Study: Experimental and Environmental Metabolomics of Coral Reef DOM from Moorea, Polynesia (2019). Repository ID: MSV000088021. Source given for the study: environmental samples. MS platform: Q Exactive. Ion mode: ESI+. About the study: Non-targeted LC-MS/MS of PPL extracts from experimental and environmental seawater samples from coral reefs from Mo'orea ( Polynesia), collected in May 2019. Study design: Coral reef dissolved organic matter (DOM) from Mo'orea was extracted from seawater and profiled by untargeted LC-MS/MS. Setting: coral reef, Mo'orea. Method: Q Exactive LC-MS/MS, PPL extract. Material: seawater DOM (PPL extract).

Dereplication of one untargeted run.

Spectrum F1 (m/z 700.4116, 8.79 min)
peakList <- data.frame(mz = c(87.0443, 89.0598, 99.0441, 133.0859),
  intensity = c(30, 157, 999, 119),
  annotation = c(NA, "C4H9O2+", "C5H7O2+", "C6H13O3+"))
Annotation?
Ion C32H62NO15+, likely [M+NH4]+ of C32H58O15; structure open. Class: Carboxylic acids and derivatives.

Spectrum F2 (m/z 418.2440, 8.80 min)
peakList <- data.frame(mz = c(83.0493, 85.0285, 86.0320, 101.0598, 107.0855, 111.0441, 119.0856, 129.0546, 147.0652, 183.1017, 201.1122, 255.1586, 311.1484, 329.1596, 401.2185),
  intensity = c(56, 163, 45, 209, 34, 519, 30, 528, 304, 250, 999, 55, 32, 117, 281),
  annotation = c("C5H7O+", "C4H5O2+", NA, "C5H9O2+", NA, "C6H7O2+", NA, "C6H9O3+", "C6H11O4+", "C10H15O3+", "C10H17O4+", "C14H23O4+", NA, "C16H25O7+ (C4H11NO lost)", NA))
What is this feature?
Composition C20H36NO8+; not identified further.

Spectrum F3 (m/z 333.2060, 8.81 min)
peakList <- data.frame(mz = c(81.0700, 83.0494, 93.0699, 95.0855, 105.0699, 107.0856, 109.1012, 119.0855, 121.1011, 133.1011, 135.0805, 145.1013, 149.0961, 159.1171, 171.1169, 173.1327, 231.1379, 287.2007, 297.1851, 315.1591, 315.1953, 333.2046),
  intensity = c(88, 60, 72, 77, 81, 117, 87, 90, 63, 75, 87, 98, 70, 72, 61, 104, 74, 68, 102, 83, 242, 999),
  annotation = c("C6H9+", "C5H7O+", "C7H9+", "C7H11+", "C8H9+", "C8H11+", "C8H13+", "C9H11+", "C9H13+", "C10H13+", "C9H11O+", "C11H13+", "C10H13O+", "C12H15+", "C13H15+", "C13H17+", NA, "C19H27O2+ (CH2O2 lost)", "C20H25O2+ (2 H2O lost)", NA, "C20H27O3+ (H2O lost)", "C20H29O4+ (precursor)"))
What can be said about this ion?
Level 3: related to the [M+H-H2O]+ ion of 12,15-dihydroxy-7-methyl-8-oxabicyclo[11.3.0]hexadeca-2,10-dien-9-one, CC1CCCC=CC2CC(O)CC2C(O)C=CC(=O)O1, with +C4H6O (+70.0419 Da). Ion formula C20H29O4+. The scaffold is a hypothesis.

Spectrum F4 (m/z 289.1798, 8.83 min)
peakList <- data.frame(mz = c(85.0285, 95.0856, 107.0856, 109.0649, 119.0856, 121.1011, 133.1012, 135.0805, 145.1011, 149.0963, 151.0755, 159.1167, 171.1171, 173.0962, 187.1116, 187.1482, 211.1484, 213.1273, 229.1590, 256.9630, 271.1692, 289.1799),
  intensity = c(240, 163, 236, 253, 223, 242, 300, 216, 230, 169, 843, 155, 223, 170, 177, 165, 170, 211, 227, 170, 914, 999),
  annotation = c("C4H5O2+", "C7H11+", "C8H11+", "C7H9O+", "C9H11+", "C9H13+", "C10H13+", "C9H11O+", "C11H13+", "C10H13O+", "C9H11O2+", "C12H15+", "C13H15+", "C12H13O+", "C13H15O+", "C14H19+", "C16H19+ (C2H6O3 lost)", "C15H17O+ (C3H8O2 lost)", "C16H21O+ (C2H4O2 lost)", NA, "C18H23O2+ (H2O lost)", "C18H25O3+ (precursor)"))
Annotation?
Composition C18H25O3+; not identified further.

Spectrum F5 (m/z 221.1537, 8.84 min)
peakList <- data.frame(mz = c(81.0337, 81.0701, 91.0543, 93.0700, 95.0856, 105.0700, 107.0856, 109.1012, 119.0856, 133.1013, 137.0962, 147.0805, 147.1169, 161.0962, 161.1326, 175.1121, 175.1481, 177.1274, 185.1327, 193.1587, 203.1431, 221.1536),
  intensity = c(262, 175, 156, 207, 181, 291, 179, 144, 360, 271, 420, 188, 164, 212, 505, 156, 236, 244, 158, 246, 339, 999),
  annotation = c("C5H5O+", "C6H9+", "C7H7+", "C7H9+", "C7H11+", "C8H9+", "C8H11+", "C8H13+", "C9H11+", "C10H13+ (C4H8O2 lost)", "C9H13O+ (C5H8O lost)", "C10H11O+ (C4H10O lost)", "C11H15+ (C3H6O2 lost)", "C11H13O+ (C3H8O lost)", "C12H17+ (C2H4O2 lost)", "C12H15O+ (C2H6O lost)", "C13H19+ (CH2O2 lost)", "C12H17O+ (C2H4O lost)", "C14H17+ (2 H2O lost)", "C13H21O+ (CO lost)", "C14H19O+ (H2O lost)", "C14H21O2+ (precursor)"))
What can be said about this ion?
Composition C14H21O2+; not identified further.

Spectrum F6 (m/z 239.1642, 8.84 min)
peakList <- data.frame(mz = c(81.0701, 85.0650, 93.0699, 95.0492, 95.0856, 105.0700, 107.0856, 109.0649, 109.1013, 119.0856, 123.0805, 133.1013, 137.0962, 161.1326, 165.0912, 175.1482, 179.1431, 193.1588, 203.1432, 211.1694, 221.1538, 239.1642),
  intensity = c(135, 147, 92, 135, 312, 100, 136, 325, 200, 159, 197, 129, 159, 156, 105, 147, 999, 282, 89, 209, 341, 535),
  annotation = c("C6H9+", "C5H9O+", "C7H9+", "C6H7O+", "C7H11+", "C8H9+", "C8H11+", "C7H9O+", "C8H13+", "C9H11+", "C8H11O+", "C10H13+", "C9H13O+", "C12H17+ (C2H6O3 lost)", "C10H13O2+ (C4H10O lost)", "C13H19+ (CH2O2 + H2O lost)", "C12H19O+ (C2H4O2 lost)", "C13H21O+ (CH2O2 lost)", "C14H19O+ (2 H2O lost)", NA, "C14H21O2+ (H2O lost)", "C14H23O3+ (precursor)"))
Best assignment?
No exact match. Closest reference: 5-hydroxyculmorin, CC1(C)C(O)CCC2(C)C3C(O)CC2(C)C(O)C31 ([M+H-H2O]+ 237.1849), shifted by +1.9793 (+O -CH2). That gives C14H23O3+. The link is tentative.

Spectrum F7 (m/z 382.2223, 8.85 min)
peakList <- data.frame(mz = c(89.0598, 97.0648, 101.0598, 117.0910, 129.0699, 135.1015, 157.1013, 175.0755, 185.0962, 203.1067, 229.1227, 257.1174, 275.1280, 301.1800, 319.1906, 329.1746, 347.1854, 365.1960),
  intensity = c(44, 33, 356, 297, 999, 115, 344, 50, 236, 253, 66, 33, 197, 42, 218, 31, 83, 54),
  annotation = c("C4H9O2+", NA, "C5H9O2+", "C6H13O2+", "C10H9+", "C6H15O3+", "C12H13+", "C11H11O2+", "C13H13O+", "C13H15O2+", NA, NA, NA, "C19H25O3+ (CH7NO3 lost)", "C19H27O4+ (CH5NO2 lost)", NA, "C20H27O5+ (H2O + NH3 lost)", "C20H29O6+ (NH3 lost)"))
Which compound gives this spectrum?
Ion C20H32NO6+, likely [M+NH4]+ of C20H28O6; structure open.

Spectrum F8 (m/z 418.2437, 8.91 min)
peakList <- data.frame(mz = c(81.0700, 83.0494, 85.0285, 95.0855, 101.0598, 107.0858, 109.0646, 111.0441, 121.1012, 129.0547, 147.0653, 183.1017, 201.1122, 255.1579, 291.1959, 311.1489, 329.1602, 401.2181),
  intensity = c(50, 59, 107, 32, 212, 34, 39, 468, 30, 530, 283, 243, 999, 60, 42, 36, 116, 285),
  annotation = c("C6H9+", "C5H7O+", "C4H5O2+", NA, "C5H9O2+", NA, NA, "C6H7O2+", NA, "C6H9O3+", "C6H11O4+", "C10H15O3+", "C10H17O4+", NA, "C18H27O3+", NA, "C16H25O7+ (C4H11NO lost)", "C20H33O8+ (NH3 lost)"))
Identity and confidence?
Composition C20H36NO8+; not identified further.

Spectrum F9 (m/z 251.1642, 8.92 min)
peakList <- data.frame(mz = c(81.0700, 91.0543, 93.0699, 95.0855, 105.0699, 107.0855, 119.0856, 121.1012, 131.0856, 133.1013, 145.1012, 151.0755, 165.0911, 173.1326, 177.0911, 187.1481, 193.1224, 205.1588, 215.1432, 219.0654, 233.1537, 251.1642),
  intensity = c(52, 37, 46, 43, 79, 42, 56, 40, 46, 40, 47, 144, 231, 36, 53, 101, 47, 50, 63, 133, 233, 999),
  annotation = c("C6H9+", "C7H7+", "C7H9+", "C7H11+", "C8H9+", "C8H11+", "C9H11+", "C9H13+", "C10H11+", "C10H13+", "C11H13+", "C9H11O2+", "C10H13O2+ (C5H10O lost)", "C13H17+ (C2H6O3 lost)", "C11H13O2+ (C4H10O lost)", "C14H19+ (CH2O2 + H2O lost)", "C12H17O2+ (C3H6O lost)", "C14H21O+ (CH2O2 lost)", "C15H19O+ (2 H2O lost)", NA, "C15H21O2+ (H2O lost)", "C15H23O3+ (precursor)"))
Which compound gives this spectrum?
Composition C15H23O3+; not identified further.

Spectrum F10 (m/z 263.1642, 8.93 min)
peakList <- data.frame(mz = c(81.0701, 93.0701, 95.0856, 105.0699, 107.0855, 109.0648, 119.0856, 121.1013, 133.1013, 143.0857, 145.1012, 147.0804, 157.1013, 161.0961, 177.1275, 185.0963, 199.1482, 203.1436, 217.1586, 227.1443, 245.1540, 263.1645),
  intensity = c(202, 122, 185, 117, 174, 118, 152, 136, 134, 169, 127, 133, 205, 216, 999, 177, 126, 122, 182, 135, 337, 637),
  annotation = c("C6H9+", "C7H9+", "C7H11+", "C8H9+", "C8H11+", "C7H9O+", "C9H11+", "C9H13+", "C10H13+", "C11H11+", "C11H13+", "C10H11O+", "C12H13+", "C11H13O+", "C12H17O+ (C4H6O2 lost)", "C13H13O+ (C3H10O2 lost)", "C15H19+ (CH2O2 + H2O lost)", "C14H19O+ (C2H4O2 lost)", "C15H21O+ (CH2O2 lost)", NA, "C16H21O2+ (H2O lost)", "C16H23O3+ (precursor)"))
What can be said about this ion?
Composition C16H23O3+; not identified further.

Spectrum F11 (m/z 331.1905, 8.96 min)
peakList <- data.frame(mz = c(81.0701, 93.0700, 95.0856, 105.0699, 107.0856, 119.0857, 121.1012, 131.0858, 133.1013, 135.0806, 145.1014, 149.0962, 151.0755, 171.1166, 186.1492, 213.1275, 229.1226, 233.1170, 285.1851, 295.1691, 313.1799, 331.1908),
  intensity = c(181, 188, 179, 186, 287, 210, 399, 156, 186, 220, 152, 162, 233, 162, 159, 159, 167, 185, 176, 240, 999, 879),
  annotation = c("C6H9+", "C7H9+", "C7H11+", "C8H9+", "C8H11+", "C9H11+", "C9H13+", "C10H11+", "C10H13+", "C9H11O+", "C11H13+", "C10H13O+", "C9H11O2+", "C13H15+", NA, "C15H17O+", "C15H17O2+", "C14H17O3+ (C6H10O lost)", "C19H25O2+ (CH2O2 lost)", "C20H23O2+ (2 H2O lost)", "C20H25O3+ (H2O lost)", "C20H27O4+ (precursor)"))
What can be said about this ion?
Composition C20H27O4+; not identified further.

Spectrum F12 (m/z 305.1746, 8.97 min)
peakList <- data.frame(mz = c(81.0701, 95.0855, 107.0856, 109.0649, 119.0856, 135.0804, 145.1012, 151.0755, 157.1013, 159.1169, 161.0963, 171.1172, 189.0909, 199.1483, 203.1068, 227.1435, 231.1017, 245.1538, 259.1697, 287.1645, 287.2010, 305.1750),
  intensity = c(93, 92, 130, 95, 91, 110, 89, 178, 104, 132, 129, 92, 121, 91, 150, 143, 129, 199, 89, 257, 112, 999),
  annotation = c("C6H9+", "C7H11+", "C8H11+", "C7H9O+", "C9H11+", "C9H11O+", "C11H13+", "C9H11O2+", "C12H13+", "C12H15+", "C11H13O+", "C13H15+", "C12H13O2+", "C15H19+", "C13H15O2+", "C16H19O+ (C2H6O3 lost)", "C14H15O3+ (C4H10O lost)", "C16H21O2+ (C2H4O2 lost)", "C17H23O2+ (CH2O2 lost)", "C18H23O3+ (H2O lost)", NA, "C18H25O4+ (precursor)"))
Best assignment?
Composition C18H25O4+; not identified further.

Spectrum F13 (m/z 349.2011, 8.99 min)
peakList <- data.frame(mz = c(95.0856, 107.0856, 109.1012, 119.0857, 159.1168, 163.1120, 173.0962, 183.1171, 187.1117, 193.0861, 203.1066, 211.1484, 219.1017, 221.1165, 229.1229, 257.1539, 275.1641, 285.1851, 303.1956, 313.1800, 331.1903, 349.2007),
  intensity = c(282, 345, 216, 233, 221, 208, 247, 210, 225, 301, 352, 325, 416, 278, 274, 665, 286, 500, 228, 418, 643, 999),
  annotation = c("C7H11+", "C8H11+", "C8H13+", "C9H11+", "C12H15+", "C11H15O+", "C12H13O+", "C14H15+", "C13H15O+", "C11H13O3+", "C13H15O2+", "C16H19+", "C13H15O3+", "C13H17O3+", "C15H17O2+", "C17H21O2+ (C3H8O3 lost)", "C17H23O3+ (C3H6O2 lost)", "C19H25O2+ (CH2O2 + H2O lost)", "C19H27O3+ (CH2O2 lost)", "C20H25O3+ (2 H2O lost)", "C20H27O4+ (H2O lost)", "C20H29O5+ (precursor)"))
What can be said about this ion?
Ion C20H29O5+, likely [M+H]+ of C20H28O5; structure open.

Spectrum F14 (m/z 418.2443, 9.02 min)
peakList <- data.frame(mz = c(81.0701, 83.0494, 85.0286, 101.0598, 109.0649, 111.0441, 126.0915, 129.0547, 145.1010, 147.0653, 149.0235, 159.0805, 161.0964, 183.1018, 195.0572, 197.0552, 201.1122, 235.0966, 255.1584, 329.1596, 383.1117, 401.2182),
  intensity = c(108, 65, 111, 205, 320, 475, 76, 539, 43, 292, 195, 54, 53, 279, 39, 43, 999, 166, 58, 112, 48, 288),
  annotation = c("C6H9+", "C5H7O+", "C4H5O2+", "C5H9O2+", "C7H9O+", "C6H7O2+", NA, "C6H9O3+", "C11H13+", "C6H11O4+", "C8H5O3+", "C11H11O+", "C11H13O+", "C10H15O3+", NA, NA, "C10H17O4+", NA, "C14H23O4+", "C16H25O7+ (C4H11NO lost)", NA, "C20H33O8+ (NH3 lost)"))
Best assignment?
Composition C20H36NO8+; not identified further.

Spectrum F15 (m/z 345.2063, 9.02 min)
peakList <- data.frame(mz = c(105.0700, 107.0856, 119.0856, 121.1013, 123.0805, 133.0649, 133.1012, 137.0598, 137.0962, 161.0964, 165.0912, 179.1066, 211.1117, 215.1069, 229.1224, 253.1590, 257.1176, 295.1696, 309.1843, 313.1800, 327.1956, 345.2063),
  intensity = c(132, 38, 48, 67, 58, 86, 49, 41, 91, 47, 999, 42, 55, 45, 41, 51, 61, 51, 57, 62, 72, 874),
  annotation = c("C8H9+", NA, "C9H11+", "C9H13+", "C8H11O+", "C9H9O+", "C10H13+", "C8H9O2+", "C9H13O+", "C11H13O+", "C10H13O2+", "C11H15O2+", "C15H15O+", "C14H15O2+", "C15H17O2+", "C18H21O+ (C3H8O3 lost)", "C16H17O3+ (C5H12O lost)", "C20H23O2+ (CH6O2 lost)", "C21H25O2+ (2 H2O lost)", "C20H25O3+ (CH4O lost)", "C21H27O3+ (H2O lost)", "C21H29O4+ (precursor)"))
What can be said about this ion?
Composition C21H29O4+; not identified further.

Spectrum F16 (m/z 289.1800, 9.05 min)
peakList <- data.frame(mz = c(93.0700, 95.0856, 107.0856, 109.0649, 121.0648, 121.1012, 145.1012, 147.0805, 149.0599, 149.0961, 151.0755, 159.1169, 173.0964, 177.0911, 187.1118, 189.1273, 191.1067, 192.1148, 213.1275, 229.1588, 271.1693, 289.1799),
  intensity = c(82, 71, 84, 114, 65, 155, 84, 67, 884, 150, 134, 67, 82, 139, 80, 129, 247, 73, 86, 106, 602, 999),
  annotation = c("C7H9+", "C7H11+", "C8H11+", "C7H9O+", "C8H9O+", "C9H13+", "C11H13+", "C10H11O+", "C9H9O2+", "C10H13O+", "C9H11O2+", "C12H15+", "C12H13O+", "C11H13O2+", "C13H15O+", "C13H17O+", "C12H15O2+ (C6H10O lost)", NA, "C15H17O+ (C3H8O2 lost)", "C16H21O+ (C2H4O2 lost)", "C18H23O2+ (H2O lost)", "C18H25O3+ (precursor)"))
Identity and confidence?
Composition C18H25O3+; not identified further.

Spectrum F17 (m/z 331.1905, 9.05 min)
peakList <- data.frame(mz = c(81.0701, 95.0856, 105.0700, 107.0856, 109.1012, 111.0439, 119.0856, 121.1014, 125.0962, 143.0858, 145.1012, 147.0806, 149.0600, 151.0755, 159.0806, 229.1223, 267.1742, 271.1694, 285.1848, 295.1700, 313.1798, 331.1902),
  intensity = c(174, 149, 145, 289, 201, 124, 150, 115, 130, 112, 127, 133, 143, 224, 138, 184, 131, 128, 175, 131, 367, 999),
  annotation = c("C6H9+", "C7H11+", "C8H9+", "C8H11+", "C8H13+", "C6H7O2+", "C9H11+", "C9H13+", "C8H13O+", "C11H11+", "C11H13+", "C10H11O+", "C9H9O2+", "C9H11O2+", "C11H11O+", "C15H17O2+", "C19H23O+ (CH2O2 + H2O lost)", "C18H23O2+ (C2H4O2 lost)", "C19H25O2+ (CH2O2 lost)", "C20H23O2+ (2 H2O lost)", "C20H25O3+ (H2O lost)", "C20H27O4+ (precursor)"))
What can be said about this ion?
Composition C20H27O4+; not identified further.

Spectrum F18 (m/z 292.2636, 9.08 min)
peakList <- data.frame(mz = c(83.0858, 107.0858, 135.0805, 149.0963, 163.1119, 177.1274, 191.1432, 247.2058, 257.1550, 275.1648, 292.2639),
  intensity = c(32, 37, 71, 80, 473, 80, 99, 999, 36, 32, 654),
  annotation = c(NA, NA, "C9H11O+", "C10H13O+", "C11H15O+", "C12H17O+", "C13H19O+", "C17H27O+ (C2H7N lost)", NA, NA, "C19H34NO+ (precursor)"))
Best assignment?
Composition C19H34NO+; not identified further. Class: Benzene and substituted derivatives.

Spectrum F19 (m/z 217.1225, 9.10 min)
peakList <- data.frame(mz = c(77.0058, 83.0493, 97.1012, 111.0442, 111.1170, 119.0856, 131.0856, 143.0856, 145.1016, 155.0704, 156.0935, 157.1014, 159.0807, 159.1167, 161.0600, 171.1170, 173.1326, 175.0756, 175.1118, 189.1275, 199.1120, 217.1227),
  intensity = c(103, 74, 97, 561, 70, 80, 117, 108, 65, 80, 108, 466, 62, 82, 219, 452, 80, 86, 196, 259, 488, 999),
  annotation = c(NA, "C5H7O+", "C7H13+", "C6H7O2+", NA, "C9H11+ (C5H6O2 lost)", "C10H11+ (C4H6O2 lost)", "C11H11+ (C3H6O2 lost)", "C11H13+ (C3H4O2 lost)", NA, "C12H12+•", "C12H13+ (C2H4O2 lost)", "C11H11O+ (C3H6O lost)", "C12H15+ (C2H2O2 lost)", "C10H9O2+ (C4H8 lost)", "C13H15+ (CH2O2 lost)", "C13H17+ (CO2 lost)", "C11H11O2+ (C3H6 lost)", "C12H15O+ (C2H2O lost)", "C13H17O+ (CO lost)", "C14H15O+ (H2O lost)", "C14H17O2+ (precursor)"))
Annotation?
Composition C14H17O2+; not identified further.

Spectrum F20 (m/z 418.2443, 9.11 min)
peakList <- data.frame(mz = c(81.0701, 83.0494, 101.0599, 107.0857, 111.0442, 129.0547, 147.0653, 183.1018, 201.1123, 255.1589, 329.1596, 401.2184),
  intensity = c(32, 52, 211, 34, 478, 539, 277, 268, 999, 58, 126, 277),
  annotation = c(NA, "C5H7O+", "C5H9O2+", NA, "C6H7O2+", "C6H9O3+", "C6H11O4+", "C10H15O3+", "C10H17O4+", "C14H23O4+", "C16H25O7+ (C4H11NO lost)", "C20H33O8+ (NH3 lost)"))
Identity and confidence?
Composition C20H36NO8+; not identified further.

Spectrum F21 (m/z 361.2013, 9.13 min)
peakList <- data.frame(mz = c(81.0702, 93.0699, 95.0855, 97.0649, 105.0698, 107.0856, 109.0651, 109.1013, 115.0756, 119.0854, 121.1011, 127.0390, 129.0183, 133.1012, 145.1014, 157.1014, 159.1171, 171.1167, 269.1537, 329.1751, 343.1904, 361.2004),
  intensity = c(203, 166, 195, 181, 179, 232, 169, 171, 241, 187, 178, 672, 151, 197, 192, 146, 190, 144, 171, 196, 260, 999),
  annotation = c("C6H9+", "C7H9+", "C7H11+", "C6H9O+", "C8H9+", "C8H11+", "C7H9O+", "C8H13+", "C6H11O2+", "C9H11+", "C9H13+", "C6H7O3+", "C5H5O4+", "C10H13+", "C11H13+", "C12H13+", "C12H15+", "C13H15+", "C18H21O2+ (C3H8O3 lost)", "C20H25O4+ (CH4O lost)", "C21H27O4+ (H2O lost)", "C21H29O5+ (precursor)"))
What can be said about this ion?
Composition C21H29O5+; not identified further.

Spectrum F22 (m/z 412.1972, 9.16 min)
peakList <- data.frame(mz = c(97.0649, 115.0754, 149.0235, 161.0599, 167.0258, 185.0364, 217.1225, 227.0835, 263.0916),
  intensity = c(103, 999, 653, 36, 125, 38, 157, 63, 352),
  annotation = c("C6H9O+", "C6H11O2+", "C8H5O3+", NA, NA, NA, "C14H17O2+", NA, "C14H15O5+"))
Annotation?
Ion C20H30NO8+, likely [M+NH4]+ of C20H26O8; structure open.

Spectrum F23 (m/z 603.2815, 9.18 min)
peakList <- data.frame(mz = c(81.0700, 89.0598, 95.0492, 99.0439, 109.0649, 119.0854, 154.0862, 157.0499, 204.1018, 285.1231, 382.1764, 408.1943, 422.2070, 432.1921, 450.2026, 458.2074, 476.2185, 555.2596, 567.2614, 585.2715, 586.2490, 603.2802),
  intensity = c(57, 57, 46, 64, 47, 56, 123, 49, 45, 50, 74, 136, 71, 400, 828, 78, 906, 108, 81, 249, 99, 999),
  annotation = c("C6H9+", NA, "C6H7O+", "C5H7O2+", "C7H9O+", "C9H11+", "C8H12NO2+", "C7H9O4+", "C12H14NO2+", "C16H17N2O3+", "C21H24N3O4+", NA, "C24H28N3O4+", "C25H26N3O4+", "C25H28N3O5+", "C27H28N3O4+", "C27H30N3O5+", "C32H35N4O5+ (CH4O2 lost)", "C33H35N4O5+ (2 H2O lost)", "C33H37N4O6+ (H2O lost)", NA, "C33H39N4O7+ (precursor)"))
Annotation?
Composition C33H39N4O7+; not identified further.

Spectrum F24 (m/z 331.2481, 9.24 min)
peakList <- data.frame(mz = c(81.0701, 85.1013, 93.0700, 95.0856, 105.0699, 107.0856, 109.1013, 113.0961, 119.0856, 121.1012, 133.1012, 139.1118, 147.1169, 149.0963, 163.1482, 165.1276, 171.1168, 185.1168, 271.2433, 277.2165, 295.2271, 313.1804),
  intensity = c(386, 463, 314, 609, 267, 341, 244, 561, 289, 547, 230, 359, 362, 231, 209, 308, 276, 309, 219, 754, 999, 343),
  annotation = c("C6H9+", "C6H13+", "C7H9+", "C7H11+", "C8H9+", "C8H11+", "C8H13+", "C7H13O+", "C9H11+", "C9H13+", "C10H13+", "C9H15O+", "C11H15+", "C10H13O+", "C12H19+", "C11H17O+", "C13H15+", "C10H17O3+", NA, "C18H29O2+ (3 H2O lost)", "C18H31O3+ (2 H2O lost)", NA))
Which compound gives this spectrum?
Ion C18H35O5+, likely [M+H]+ of C18H34O5; structure open.

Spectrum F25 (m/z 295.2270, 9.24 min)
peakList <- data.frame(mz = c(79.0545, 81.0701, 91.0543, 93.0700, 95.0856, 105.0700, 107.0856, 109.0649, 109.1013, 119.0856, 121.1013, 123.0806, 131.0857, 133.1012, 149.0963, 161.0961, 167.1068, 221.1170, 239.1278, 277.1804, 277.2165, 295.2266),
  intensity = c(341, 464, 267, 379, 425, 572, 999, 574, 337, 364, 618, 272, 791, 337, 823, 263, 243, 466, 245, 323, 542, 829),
  annotation = c("C6H7+", "C6H9+", "C7H7+", "C7H9+", "C7H11+", "C8H9+", "C8H11+", "C7H9O+", "C8H13+", "C9H11+", "C9H13+", "C8H11O+", "C10H11+", "C10H13+", "C10H13O+", "C11H13O+", "C10H15O2+", NA, NA, NA, "C18H29O2+ (H2O lost)", "C18H31O3+ (precursor)"))
Annotation?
Composition C18H31O3+; not identified further.
